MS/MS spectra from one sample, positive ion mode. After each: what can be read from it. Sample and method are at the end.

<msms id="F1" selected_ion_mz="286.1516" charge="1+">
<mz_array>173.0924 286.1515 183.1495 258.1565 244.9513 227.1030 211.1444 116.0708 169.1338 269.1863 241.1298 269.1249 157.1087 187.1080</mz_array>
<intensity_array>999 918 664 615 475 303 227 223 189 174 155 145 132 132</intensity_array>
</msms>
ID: Tentative composition C11H20N5O4+. May be an in-source fragment. Retention time: 41 s.
Fragment ions: 286.1515 = precursor | 269.1249 = C11H17N4O4+ (NH3 lost) | 258.1565 = C10H20N5O3+ (CO lost) | 241.1298 = C10H17N4O3+ (CH3NO lost) | 227.1030 = C10H15N2O4+ (CH5N3 lost) | 187.1080 = C8H15N2O3+ (C3H5N3O lost) | 183.1495 = C10H19N2O+ (CHN3O3 lost) | 173.0924 = C7H13N2O3+ (C4H7N3O lost) | 169.1338 = C9H17N2O+ (C2H3N3O3 lost) | 157.1087 = C6H13N4O+ (C5H7NO3 lost) | 116.0708 = C5H10NO2+ (C6H10N4O2 lost)

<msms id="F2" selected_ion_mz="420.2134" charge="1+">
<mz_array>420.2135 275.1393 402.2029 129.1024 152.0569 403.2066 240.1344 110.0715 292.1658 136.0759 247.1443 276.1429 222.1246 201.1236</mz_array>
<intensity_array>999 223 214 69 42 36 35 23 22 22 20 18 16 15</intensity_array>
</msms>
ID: Ion formula C21H30N3O6+; adduct and structure open. Retention time: 42 s.
Fragment ions: 420.2135 = precursor | 402.2029 = C21H28N3O5+ (H2O lost) | 292.1658 = C15H22N3O3+ (C6H8O3 lost) | 275.1393 = C15H19N2O3+ (C6H11NO3 lost) | 247.1443 = C14H19N2O2+ (C7H11NO4 lost) | 240.1344 = C11H18N3O3+ (C10H12O3 lost) | 222.1246 = C11H16N3O2+ (C10H14O4 lost) | 201.1236 = C9H17N2O3+ | 136.0759 = C8H10NO+ | 110.0715 = C5H8N3+

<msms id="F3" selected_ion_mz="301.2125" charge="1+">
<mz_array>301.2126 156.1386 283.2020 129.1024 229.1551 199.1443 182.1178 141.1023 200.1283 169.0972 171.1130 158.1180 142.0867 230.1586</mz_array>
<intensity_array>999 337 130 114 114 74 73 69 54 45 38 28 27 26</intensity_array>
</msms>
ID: Ion C15H29N2O4+, likely [M+H]+ of C15H28N2O4; structure open. Retention time: 77 s.
Fragment ions: 301.2126 = precursor | 283.2020 = C15H27N2O3+ (H2O lost) | 229.1551 = C11H21N2O3+ (C4H8O lost) | 200.1283 = C10H18NO3+ (C5H11NO lost) | 199.1443 = C10H19N2O2+ (C5H10O2 lost) | 182.1178 = C10H16NO2+ (C5H13NO2 lost) | 171.1130 = C8H15N2O2+ (C7H14O2 lost) | 169.0972 = C8H13N2O2+ (C7H16O2 lost) | 158.1180 = C8H16NO2+ (C7H13NO2 lost) | 156.1386 = C9H18NO+ (C6H11NO3 lost) | 142.0867 = C7H12NO2+ (C8H17NO2 lost) | 141.1023 = C7H13N2O+ (C8H16O3 lost)

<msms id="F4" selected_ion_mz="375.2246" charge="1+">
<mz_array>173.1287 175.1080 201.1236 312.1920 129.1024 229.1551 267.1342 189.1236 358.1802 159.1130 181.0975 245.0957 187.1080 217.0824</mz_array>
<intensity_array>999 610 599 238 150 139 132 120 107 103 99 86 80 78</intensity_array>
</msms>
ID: Ion C16H31N4O6+, likely [M+H]+ of C16H30N4O6; structure open. Retention time: 83 s.
Fragment ions: 312.1920 = C15H26N3O4+ (CH5NO2 lost) | 267.1342 = C13H19N2O4+ (C3H12N2O2 lost) | 229.1551 = C11H21N2O3+ (C5H10N2O3 lost) | 217.0824 = C8H13N2O5+ (C8H18N2O lost) | 201.1236 = C9H17N2O3+ (C7H14N2O3 lost) | 189.1236 = C8H17N2O3+ (C8H14N2O3 lost) | 187.1080 = C8H15N2O3+ (C8H16N2O3 lost) | 181.0975 = C9H13N2O2+ (C7H18N2O4 lost) | 175.1080 = C7H15N2O3+ | 173.1287 = C8H17N2O2+ | 159.1130 = C7H15N2O2+

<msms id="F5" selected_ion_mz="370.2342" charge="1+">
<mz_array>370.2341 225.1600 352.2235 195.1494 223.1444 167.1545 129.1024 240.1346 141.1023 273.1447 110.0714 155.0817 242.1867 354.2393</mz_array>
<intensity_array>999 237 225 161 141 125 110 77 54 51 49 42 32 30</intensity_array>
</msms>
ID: Tentative composition C18H32N3O5+. Retention time: 89 s.
Fragment ions: 370.2341 = precursor | 352.2235 = C18H30N3O4+ (H2O lost) | 273.1447 = C12H21N2O5+ (C6H11N lost) | 242.1867 = C12H24N3O2+ (C6H8O3 lost) | 240.1346 = C11H18N3O3+ (C7H14O2 lost) | 225.1600 = C12H21N2O2+ (C6H11NO3 lost) | 223.1444 = C12H19N2O2+ (C6H13NO3 lost) | 195.1494 = C11H19N2O+ (C7H13NO4 lost) | 167.1545 = C10H19N2+ | 155.0817 = C7H11N2O2+ | 141.1023 = C7H13N2O+ | 110.0714 = C5H8N3+

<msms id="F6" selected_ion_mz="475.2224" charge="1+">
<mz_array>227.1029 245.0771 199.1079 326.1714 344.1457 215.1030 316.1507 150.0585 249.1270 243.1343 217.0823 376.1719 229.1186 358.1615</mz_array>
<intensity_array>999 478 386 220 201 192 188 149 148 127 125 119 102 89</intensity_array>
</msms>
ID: Ion C20H35N4O7S+, likely [M+H]+ of C20H34N4O7S; structure open. Retention time: 106 s.
Fragment ions: 358.1615 = C15H24N3O7+ (C5H11NS lost) | 344.1457 = C14H22N3O7+ (C6H13NS lost) | 326.1714 = C15H24N3O5+ (C5H11NO2S lost) | 316.1507 = C13H22N3O6+ (C7H13NOS lost) | 245.0771 = C9H13N2O6+ | 243.1343 = C11H19N2O4+ | 229.1186 = C10H17N2O4+ | 227.1029 = C10H15N2O4+ | 217.0823 = C8H13N2O5+ | 215.1030 = C9H15N2O4+ | 199.1079 = C9H15N2O3+ | 150.0585 = C5H12NO2S+

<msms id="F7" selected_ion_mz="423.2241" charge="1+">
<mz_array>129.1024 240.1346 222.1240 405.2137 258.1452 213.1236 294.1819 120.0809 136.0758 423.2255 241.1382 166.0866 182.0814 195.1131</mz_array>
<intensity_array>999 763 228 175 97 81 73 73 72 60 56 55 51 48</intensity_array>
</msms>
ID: Ion C20H31N4O6+, likely [M+H]+ of C20H30N4O6; structure open. Retention time: 107 s.
Chance of each structure for C20H30N4O6 [M+H]+: Glu-Lys-Phe, NCCCCC(NC(=O)C(N)CCC(=O)O)C(=O)NC(Cc1ccccc1)C(=O)O, p=22% | other, p=78%
Fragment ions: 423.2255 = precursor | 405.2137 = C20H29N4O5+ (H2O lost) | 294.1819 = C15H24N3O3+ (C5H7NO3 lost) | 258.1452 = C11H20N3O4+ (C9H11NO2 lost) | 240.1346 = C11H18N3O3+ (C9H13NO3 lost) | 222.1240 = C11H16N3O2+ | 213.1236 = C10H17N2O3+ | 195.1131 = C10H15N2O2+ | 182.0814 = C9H12NO3+ | 166.0866 = C9H12NO2+ | 136.0758 = C8H10NO+

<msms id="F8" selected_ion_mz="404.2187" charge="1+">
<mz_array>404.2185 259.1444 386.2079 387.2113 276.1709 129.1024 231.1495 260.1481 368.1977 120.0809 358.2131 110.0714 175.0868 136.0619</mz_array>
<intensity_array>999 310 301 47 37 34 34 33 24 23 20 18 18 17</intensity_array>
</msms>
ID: Ion C21H30N3O5+, likely [M+H]+ of C21H29N3O5; structure open. Retention time: 108 s.
Fragment ions: 404.2185 = precursor | 386.2079 = C21H28N3O4+ (H2O lost) | 368.1977 = C21H26N3O3+ (2 H2O lost) | 358.2131 = C20H28N3O3+ (CH2O2 lost) | 276.1709 = C15H22N3O2+ (C6H8O3 lost) | 259.1444 = C15H19N2O2+ (C6H11NO3 lost) | 231.1495 = C14H19N2O+ (C7H11NO4 lost) | 175.0868 = C10H11N2O+ | 110.0714 = C5H8N3+

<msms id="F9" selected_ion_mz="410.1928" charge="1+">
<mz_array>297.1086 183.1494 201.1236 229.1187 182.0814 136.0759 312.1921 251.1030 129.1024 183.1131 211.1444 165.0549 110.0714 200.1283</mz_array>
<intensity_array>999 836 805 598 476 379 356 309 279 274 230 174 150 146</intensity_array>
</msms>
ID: Ion C19H28N3O7+, likely [M+H]+ of C19H27N3O7; structure open. Retention time: 115 s.
Chance of each structure for C19H27N3O7 [M+H]+: Leu-Asp-Tyr, CC(C)CC(N)C(=O)NC(CC(=O)O)C(=O)NC(Cc1ccc(O)cc1)C(=O)O, p=7% | Ile-Asp-Tyr, CCC(C)C(N)C(=O)NC(CC(=O)O)C(=O)NC(Cc1ccc(O)cc1)C(=O)O, p=4% | other, p=89%
Fragment ions: 312.1921 = C15H26N3O4+ (C4H2O3 lost) | 297.1086 = C13H17N2O6+ (C6H11NO lost) | 251.1030 = C12H15N2O4+ (C7H13NO3 lost) | 229.1187 = C10H17N2O4+ (C9H11NO3 lost) | 211.1444 = C11H19N2O2+ (C8H9NO5 lost) | 201.1236 = C9H17N2O3+ | 200.1283 = C10H18NO3+ | 183.1494 = C10H19N2O+ | 183.1131 = C9H15N2O2+ | 182.0814 = C9H12NO3+ | 165.0549 = C9H9O3+ | 136.0759 = C8H10NO+ | 110.0714 = C5H8N3+

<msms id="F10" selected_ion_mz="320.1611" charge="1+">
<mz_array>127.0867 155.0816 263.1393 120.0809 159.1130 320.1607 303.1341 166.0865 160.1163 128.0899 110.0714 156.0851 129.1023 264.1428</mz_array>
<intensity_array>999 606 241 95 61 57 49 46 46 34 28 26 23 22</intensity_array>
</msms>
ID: Ion formula C16H22N3O4+; adduct and structure open. Retention time: 122 s.
Fragment ions: 320.1607 = precursor | 303.1341 = C16H19N2O4+ (NH3 lost) | 263.1393 = C14H19N2O3+ (C2H3NO lost) | 166.0865 = C9H12NO2+ (C7H10N2O2 lost) | 159.1130 = C7H15N2O2+ (C9H7NO2 lost) | 155.0816 = C7H11N2O2+ (C9H11NO2 lost) | 127.0867 = C6H11N2O+ (C10H11NO3 lost)

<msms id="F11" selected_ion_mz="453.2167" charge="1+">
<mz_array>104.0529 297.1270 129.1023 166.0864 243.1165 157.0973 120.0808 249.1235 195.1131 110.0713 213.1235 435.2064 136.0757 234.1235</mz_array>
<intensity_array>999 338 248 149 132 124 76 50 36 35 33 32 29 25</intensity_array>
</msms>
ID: Ion C21H33N4O5S+, likely [M+H]+ of C21H32N4O5S; structure open. Likely class: Polypeptides. Retention time: 184 s.
Fragment ions: 297.1270 = C14H21N2O3S+ (C7H12N2O2 lost) | 249.1235 = C13H17N2O3+ | 166.0864 = C9H12NO2+ | 157.0973 = C7H13N2O2+ | 104.0529 = C4H10NS+

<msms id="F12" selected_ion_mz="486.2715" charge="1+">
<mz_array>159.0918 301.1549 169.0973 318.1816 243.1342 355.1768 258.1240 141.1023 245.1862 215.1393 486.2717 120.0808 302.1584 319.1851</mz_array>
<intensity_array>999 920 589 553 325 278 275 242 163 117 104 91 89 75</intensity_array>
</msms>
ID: Ion C25H36N5O5+, likely [M+H]+ of C25H35N5O5; structure open. Likely class: Polypeptides. Retention time: 203 s.
Fragment ions: 486.2717 = precursor | 355.1768 = C19H23N4O3+ (C6H13NO2 lost) | 318.1816 = C17H24N3O3+ (C8H12N2O2 lost) | 301.1549 = C17H21N2O3+ (C8H15N3O2 lost) | 258.1240 = C14H16N3O2+ | 245.1862 = C12H25N2O3+ | 243.1342 = C11H19N2O4+ | 215.1393 = C10H19N2O3+ | 169.0973 = C8H13N2O2+ | 159.0918 = C10H11N2+ | 141.1023 = C7H13N2O+

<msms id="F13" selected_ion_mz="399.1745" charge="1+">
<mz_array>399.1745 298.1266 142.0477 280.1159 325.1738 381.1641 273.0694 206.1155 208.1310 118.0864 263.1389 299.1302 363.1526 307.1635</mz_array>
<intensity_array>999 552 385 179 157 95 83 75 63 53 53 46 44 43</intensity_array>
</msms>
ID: Ion C16H28N2NaO8+, likely [M+Na]+ of C16H28N2O8; structure open. Retention time: 216 s.
Chance of each structure for C16H28N2O8 [M+Na]+: CCCCCCCC(=O)NC(C(=O)NC(C(=O)O)C(C)O)C(O)C(=O)O (in silico), p=10% | other, p=90%
Fragment ions: 399.1745 = precursor | 381.1641 = C16H26N2NaO7+ (H2O lost) | 325.1738 = C14H26N2NaO5+ (C2H2O3 lost) | 307.1635 = C14H24N2NaO4+ (C2H4O4 lost) | 298.1266 = C12H21NNaO6+ (C4H7NO2 lost) | 280.1159 = C12H19NNaO5+ (C4H9NO3 lost) | 273.0694 = C8H14N2NaO7+ (C8H14O lost) | 263.1389 = C14H19N2O3+ (C2H9NaO5 lost) | 208.1310 = C10H19NNaO2+ (C6H9NO6 lost) | 206.1155 = C10H17NNaO2+ (C6H11NO6 lost) | 142.0477 = C4H9NNaO3+ | 118.0864 = C5H12NO2+

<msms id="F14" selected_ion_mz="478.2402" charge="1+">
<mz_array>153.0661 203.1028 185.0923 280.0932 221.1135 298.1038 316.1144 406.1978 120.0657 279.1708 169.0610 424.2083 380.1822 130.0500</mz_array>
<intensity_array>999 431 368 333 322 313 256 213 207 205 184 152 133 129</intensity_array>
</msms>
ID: Ion C20H36N3O10+, likely [M+H]+ of C20H35N3O10; structure open. Retention time: 217 s.
Fragment ions: 424.2083 = C20H30N3O7+ (3 H2O lost) | 406.1978 = C20H28N3O6+ (H8O4 lost) | 380.1822 = C18H26N3O6+ (C2H10O4 lost) | 316.1144 = C12H18N3O7+ (C8H18O3 lost) | 279.1708 = C15H23N2O3+ (C5H13NO7 lost) | 221.1135 = C8H17N2O5+ | 203.1028 = C8H15N2O4+ | 185.0923 = C8H13N2O3+ | 169.0610 = C7H9N2O3+ | 153.0661 = C7H9N2O2+ | 130.0500 = C5H8NO3+

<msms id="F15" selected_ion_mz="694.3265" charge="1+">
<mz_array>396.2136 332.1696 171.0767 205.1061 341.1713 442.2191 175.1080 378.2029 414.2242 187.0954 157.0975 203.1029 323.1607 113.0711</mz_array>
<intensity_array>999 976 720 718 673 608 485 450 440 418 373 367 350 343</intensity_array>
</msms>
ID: Formula only (level 4): C36H44FN5O8, [M+H]+. Retention time: 222 s.
Fragment ions: 323.1607 = C16H23N2O5+ | 203.1029 = C8H15N2O4+ | 175.1080 = C7H15N2O3+ | 171.0767 = C7H11N2O3+ | 157.0975 = C7H13N2O2+ | 113.0711 = C5H9N2O+

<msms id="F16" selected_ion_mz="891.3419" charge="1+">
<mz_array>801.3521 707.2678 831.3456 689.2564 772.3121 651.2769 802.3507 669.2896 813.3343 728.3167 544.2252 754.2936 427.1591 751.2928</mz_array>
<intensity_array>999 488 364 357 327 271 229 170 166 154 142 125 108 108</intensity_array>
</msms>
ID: No confident match or formula. Retention time: 230 s.

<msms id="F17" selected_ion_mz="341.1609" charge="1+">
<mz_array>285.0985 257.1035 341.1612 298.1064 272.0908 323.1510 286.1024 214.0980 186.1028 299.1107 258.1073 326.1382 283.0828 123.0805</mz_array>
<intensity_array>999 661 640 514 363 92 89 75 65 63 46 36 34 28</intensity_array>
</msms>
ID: Tentative composition C18H21N4O3+. Retention time: 280 s.
Fragment ions: 341.1612 = precursor | 323.1510 = C18H19N4O2+ (H2O lost) | 298.1064 = C15H14N4O3+• | 285.0985 = C14H13N4O3+ (C4H8 lost) | 272.0908 = C13H12N4O3+• | 257.1035 = C13H13N4O2+ (C5H8O lost) | 214.0980 = C12H12N3O+ (C6H9NO2 lost) | 186.1028 = C11H12N3+ (C7H9NO3 lost)

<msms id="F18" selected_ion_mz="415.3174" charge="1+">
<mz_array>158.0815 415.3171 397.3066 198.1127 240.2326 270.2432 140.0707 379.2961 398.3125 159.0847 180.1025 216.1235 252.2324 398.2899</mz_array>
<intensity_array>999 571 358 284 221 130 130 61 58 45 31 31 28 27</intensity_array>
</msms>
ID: Tentative composition C22H43N2O5+. Retention time: 329 s.
Fragment ions: 415.3171 = precursor | 397.3066 = C22H41N2O4+ (H2O lost) | 379.2961 = C22H39N2O3+ (2 H2O lost) | 270.2432 = C16H32NO2+ (C6H11NO3 lost) | 240.2326 = C15H30NO+ (C7H13NO4 lost) | 198.1127 = C10H16NO3+ | 158.0815 = C7H12NO3+ | 140.0707 = C7H10NO2+

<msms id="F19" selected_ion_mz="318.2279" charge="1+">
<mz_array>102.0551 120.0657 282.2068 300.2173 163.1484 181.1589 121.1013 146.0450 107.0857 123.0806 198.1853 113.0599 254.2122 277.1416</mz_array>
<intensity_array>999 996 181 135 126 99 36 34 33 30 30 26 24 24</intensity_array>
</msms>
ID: Ion C16H32NO5+, likely [M+H]+ of C16H31NO5; structure open. Likely class: Carboxylic acids and derivatives. Retention time: 329 s.
Fragment ions: 300.2173 = C16H30NO4+ (H2O lost) | 282.2068 = C16H28NO3+ (2 H2O lost) | 181.1589 = C12H21O+ (C4H11NO4 lost) | 163.1484 = C12H19+ (C4H13NO5 lost) | 102.0551 = C4H8NO2+

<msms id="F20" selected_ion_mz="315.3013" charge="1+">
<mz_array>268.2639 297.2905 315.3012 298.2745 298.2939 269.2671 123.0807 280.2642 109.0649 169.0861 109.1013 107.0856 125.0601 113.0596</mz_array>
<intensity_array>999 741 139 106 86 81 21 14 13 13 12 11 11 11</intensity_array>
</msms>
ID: Ion C18H39N2O2+, likely [M+H]+ of C18H38N2O2; structure open. Retention time: 370 s.
Fragment ions: 315.3012 = precursor | 298.2745 = C18H36NO2+ (NH3 lost) | 297.2905 = C18H37N2O+ (H2O lost) | 268.2639 = C17H34NO+ (CH5NO lost)

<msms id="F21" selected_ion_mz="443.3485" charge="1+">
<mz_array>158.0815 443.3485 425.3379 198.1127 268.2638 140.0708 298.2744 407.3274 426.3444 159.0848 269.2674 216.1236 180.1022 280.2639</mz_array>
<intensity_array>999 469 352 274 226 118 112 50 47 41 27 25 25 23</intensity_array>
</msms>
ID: Tentative composition C24H47N2O5+. Retention time: 376 s.
Fragment ions: 443.3485 = precursor | 425.3379 = C24H45N2O4+ (H2O lost) | 407.3274 = C24H43N2O3+ (2 H2O lost) | 298.2744 = C18H36NO2+ (C6H11NO3 lost) | 268.2638 = C17H34NO+ (C7H13NO4 lost) | 198.1127 = C10H16NO3+ | 158.0815 = C7H12NO3+ | 140.0708 = C7H10NO2+

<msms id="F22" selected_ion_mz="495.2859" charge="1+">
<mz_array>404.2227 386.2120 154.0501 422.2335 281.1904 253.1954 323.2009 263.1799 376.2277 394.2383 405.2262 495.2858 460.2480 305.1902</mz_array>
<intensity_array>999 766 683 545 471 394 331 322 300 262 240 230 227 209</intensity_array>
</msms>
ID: Ion formula C29H39N2O5+; adduct and structure open. Retention time: 377 s.
Fragment ions: 495.2858 = precursor | 460.2480 = C29H34NO4+ (H2O + NH3 lost) | 422.2335 = C26H32NO4+ (C3H7NO lost) | 404.2227 = C26H30NO3+ (C3H9NO2 lost) | 394.2383 = C25H32NO3+ (C4H7NO2 lost) | 386.2120 = C26H28NO2+ (C3H11NO3 lost) | 376.2277 = C25H30NO2+ (C4H9NO3 lost) | 323.2009 = C22H27O2+ (C7H12N2O3 lost) | 305.1902 = C22H25O+ (C7H14N2O4 lost) | 281.1904 = C20H25O+ | 263.1799 = C20H23+ | 253.1954 = C19H25+ | 154.0501 = C7H8NO3+

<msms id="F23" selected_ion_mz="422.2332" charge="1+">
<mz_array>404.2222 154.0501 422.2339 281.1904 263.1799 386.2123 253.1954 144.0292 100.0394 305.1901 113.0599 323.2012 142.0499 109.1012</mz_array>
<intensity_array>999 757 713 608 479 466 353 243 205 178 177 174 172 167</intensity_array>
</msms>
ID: Ion formula C26H32NO4+; adduct and structure open. Possibly an in-source product of F22. Retention time: 378 s.
Fragment ions: 422.2339 = precursor | 404.2222 = C26H30NO3+ (H2O lost) | 386.2123 = C26H28NO2+ (2 H2O lost) | 323.2012 = C22H27O2+ (C4H5NO2 lost) | 305.1901 = C22H25O+ (C4H7NO3 lost) | 281.1904 = C20H25O+ (C6H7NO3 lost) | 263.1799 = C20H23+ (C6H9NO4 lost) | 253.1954 = C19H25+ (C7H7NO4 lost) | 154.0501 = C7H8NO3+ | 144.0292 = C5H6NO4+ | 142.0499 = C6H8NO3+ | 113.0599 = C6H9O2+ | 109.1012 = C8H13+ | 100.0394 = C4H6NO2+

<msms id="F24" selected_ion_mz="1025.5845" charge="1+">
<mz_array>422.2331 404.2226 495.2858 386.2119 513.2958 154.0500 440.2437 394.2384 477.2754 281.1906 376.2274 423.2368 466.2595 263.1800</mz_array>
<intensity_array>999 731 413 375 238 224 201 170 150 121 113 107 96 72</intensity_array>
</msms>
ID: Ion formula C58H81N4O12+; adduct and structure open. Retention time: 379 s.
Fragment ions: 513.2958 = C29H41N2O6+ | 495.2858 = C29H39N2O5+ | 477.2754 = C29H37N2O4+ | 466.2595 = C28H36NO5+ | 440.2437 = C26H34NO5+ | 422.2331 = C26H32NO4+ | 404.2226 = C26H30NO3+ | 394.2384 = C25H32NO3+ | 386.2119 = C26H28NO2+ | 376.2274 = C25H30NO2+ | 281.1906 = C20H25O+ | 263.1800 = C20H23+ | 154.0500 = C7H8NO3+

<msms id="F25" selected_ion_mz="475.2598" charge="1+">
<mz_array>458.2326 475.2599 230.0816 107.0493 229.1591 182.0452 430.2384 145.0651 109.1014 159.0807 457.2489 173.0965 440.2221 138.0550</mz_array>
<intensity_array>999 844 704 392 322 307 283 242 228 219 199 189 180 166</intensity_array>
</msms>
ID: Ion formula C29H35N2O4+; adduct and structure open. Retention time: 385 s.
Fragment ions: 475.2599 = precursor | 458.2326 = C29H32NO4+ (NH3 lost) | 457.2489 = C29H33N2O3+ (H2O lost) | 440.2221 = C29H30NO3+ (H2O + NH3 lost) | 430.2384 = C28H32NO3+ (CH3NO lost) | 230.0816 = C13H12NO3+ | 229.1591 = C16H21O+ | 182.0452 = C8H8NO4+ | 173.0965 = C12H13O+ | 159.0807 = C11H11O+ | 145.0651 = C10H9O+ | 138.0550 = C7H8NO2+ | 109.1014 = C8H13+ | 107.0493 = C7H7O+

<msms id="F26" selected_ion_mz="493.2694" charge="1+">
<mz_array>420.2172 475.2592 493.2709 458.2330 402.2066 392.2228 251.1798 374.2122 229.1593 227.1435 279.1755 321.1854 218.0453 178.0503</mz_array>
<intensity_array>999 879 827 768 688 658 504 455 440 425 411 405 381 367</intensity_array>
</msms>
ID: Ion C29H37N2O5+, likely [M+H]+ of C29H36N2O5; structure open. Retention time: 389 s.
Fragment ions: 493.2709 = precursor | 475.2592 = C29H35N2O4+ (H2O lost) | 458.2330 = C29H32NO4+ (H2O + NH3 lost) | 420.2172 = C26H30NO4+ (C3H7NO lost) | 402.2066 = C26H28NO3+ (C3H9NO2 lost) | 392.2228 = C25H30NO3+ (C4H7NO2 lost) | 374.2122 = C25H28NO2+ (C4H9NO3 lost) | 321.1854 = C22H25O2+ (C7H12N2O3 lost) | 279.1755 = C20H23O+ | 251.1798 = C19H23+ | 229.1593 = C16H21O+ | 227.1435 = C16H19O+ | 218.0453 = C11H8NO4+ | 178.0503 = C9H8NO3+

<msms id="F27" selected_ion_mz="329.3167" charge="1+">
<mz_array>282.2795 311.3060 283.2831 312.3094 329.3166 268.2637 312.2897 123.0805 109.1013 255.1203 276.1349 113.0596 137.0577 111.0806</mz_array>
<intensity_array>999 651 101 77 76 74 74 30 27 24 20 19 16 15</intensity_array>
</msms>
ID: Ion C19H41N2O2+, likely [M+H]+ of C19H40N2O2; structure open. Retention time: 389 s.
Fragment ions: 329.3166 = precursor | 312.2897 = C19H38NO2+ (NH3 lost) | 311.3060 = C19H39N2O+ (H2O lost) | 282.2795 = C18H36NO+ (CH5NO lost) | 268.2637 = C17H34NO+ (C2H7NO lost)

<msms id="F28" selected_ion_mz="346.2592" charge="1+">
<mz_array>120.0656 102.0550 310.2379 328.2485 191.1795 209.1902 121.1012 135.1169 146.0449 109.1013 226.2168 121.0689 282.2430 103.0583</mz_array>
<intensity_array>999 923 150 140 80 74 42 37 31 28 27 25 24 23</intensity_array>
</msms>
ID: Ion C18H36NO5+, likely [M+H]+ of C18H35NO5; structure open. Likely class: Carboxylic acids and derivatives. Retention time: 392 s.
Fragment ions: 328.2485 = C18H34NO4+ (H2O lost) | 310.2379 = C18H32NO3+ (2 H2O lost) | 209.1902 = C14H25O+ (C4H11NO4 lost) | 121.1012 = C9H13+ | 102.0550 = C4H8NO2+

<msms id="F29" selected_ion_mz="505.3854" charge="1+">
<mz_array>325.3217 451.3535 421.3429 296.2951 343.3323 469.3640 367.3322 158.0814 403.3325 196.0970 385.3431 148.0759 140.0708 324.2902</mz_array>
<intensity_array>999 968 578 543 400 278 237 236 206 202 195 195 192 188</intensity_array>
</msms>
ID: Ion C26H53N2O7+, likely [M+H]+ of C26H52N2O7; structure open. Retention time: 392 s.
Fragment ions: 469.3640 = C26H49N2O5+ (2 H2O lost) | 451.3535 = C26H47N2O4+ (3 H2O lost) | 421.3429 = C25H45N2O3+ (CH8O4 lost) | 403.3325 = C25H43N2O2+ (CH10O5 lost) | 385.3431 = C22H45N2O3+ (C4H8O4 lost) | 367.3322 = C22H43N2O2+ (C4H10O5 lost) | 343.3323 = C20H43N2O2+ (C6H10O5 lost) | 325.3217 = C20H41N2O+ (C6H12O6 lost) | 324.2902 = C20H38NO2+ (C6H15NO5 lost) | 296.2951 = C19H38NO+ | 196.0970 = C10H14NO3+ | 158.0814 = C7H12NO3+ | 148.0759 = C9H10NO+ | 140.0708 = C7H10NO2+

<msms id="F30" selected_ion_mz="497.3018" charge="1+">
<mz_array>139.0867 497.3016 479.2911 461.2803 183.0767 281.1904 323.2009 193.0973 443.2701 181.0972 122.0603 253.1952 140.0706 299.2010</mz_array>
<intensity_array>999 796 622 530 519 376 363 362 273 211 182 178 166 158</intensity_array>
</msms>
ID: Ion C29H41N2O5+, likely [M+H]+ of C29H40N2O5; structure open. Retention time: 400 s.
Fragment ions: 497.3016 = precursor | 479.2911 = C29H39N2O4+ (H2O lost) | 461.2803 = C29H37N2O3+ (2 H2O lost) | 443.2701 = C29H35N2O2+ (3 H2O lost) | 323.2009 = C22H27O2+ (C7H14N2O3 lost) | 299.2010 = C20H27O2+ (C9H14N2O3 lost) | 281.1904 = C20H25O+ | 253.1952 = C19H25+ | 193.0973 = C10H13N2O2+ | 183.0767 = C8H11N2O3+ | 181.0972 = C9H13N2O2+ | 140.0706 = C7H10NO2+ | 139.0867 = C7H11N2O+ | 122.0603 = C7H8NO+

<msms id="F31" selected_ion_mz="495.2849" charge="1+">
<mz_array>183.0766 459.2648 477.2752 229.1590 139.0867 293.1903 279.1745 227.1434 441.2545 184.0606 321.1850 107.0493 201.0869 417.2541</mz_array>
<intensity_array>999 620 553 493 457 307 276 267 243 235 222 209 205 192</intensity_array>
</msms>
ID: Ion C29H39N2O5+, likely [M+H]+ of C29H38N2O5; structure open. Retention time: 409 s.
Fragment ions: 477.2752 = C29H37N2O4+ (H2O lost) | 459.2648 = C29H35N2O3+ (2 H2O lost) | 441.2545 = C29H33N2O2+ (3 H2O lost) | 417.2541 = C27H33N2O2+ (C2H6O3 lost) | 321.1850 = C22H25O2+ (C7H14N2O3 lost) | 293.1903 = C21H25O+ | 279.1745 = C20H23O+ | 229.1590 = C16H21O+ | 227.1434 = C16H19O+ | 201.0869 = C8H13N2O4+ | 184.0606 = C8H10NO4+ | 183.0766 = C8H11N2O3+ | 139.0867 = C7H11N2O+ | 107.0493 = C7H7O+

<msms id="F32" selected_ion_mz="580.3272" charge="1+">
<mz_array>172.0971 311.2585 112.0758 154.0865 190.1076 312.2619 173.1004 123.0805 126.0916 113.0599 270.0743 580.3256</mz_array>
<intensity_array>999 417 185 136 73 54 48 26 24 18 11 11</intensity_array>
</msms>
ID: Ion formula C27H51NO10P+; adduct and structure open. Likely class: Glycerophospholipids. Retention time: 419 s.
Fragment ions: 580.3256 = precursor | 311.2585 = C19H35O3+ | 190.1076 = C8H16NO4+ | 172.0971 = C8H14NO3+ | 154.0865 = C8H12NO2+ | 112.0758 = C6H10NO+

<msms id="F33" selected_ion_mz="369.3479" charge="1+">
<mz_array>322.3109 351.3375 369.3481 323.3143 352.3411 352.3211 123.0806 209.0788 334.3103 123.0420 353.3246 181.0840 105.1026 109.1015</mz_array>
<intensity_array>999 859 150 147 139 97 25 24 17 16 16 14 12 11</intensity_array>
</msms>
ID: Ion C22H45N2O2+, likely [M+H]+ of C22H44N2O2; structure open. Retention time: 420 s.
Fragment ions: 369.3481 = precursor | 352.3211 = C22H42NO2+ (NH3 lost) | 351.3375 = C22H43N2O+ (H2O lost) | 322.3109 = C21H40NO+ (CH5NO lost)

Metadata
Sample origin: Paraburkholderia sp. GV072
Instrument: Q Exactive
Sample: method: C18 reverse phase, positive mode, Q Exactive; material: culture supernatant; strain: Paraburkholderia sp. GV072; medium: R2A; extract: methanol-water (1:1)
Project: Populus trees 153 microbial isolates
Tags: Populus tree, Plant-microbiome
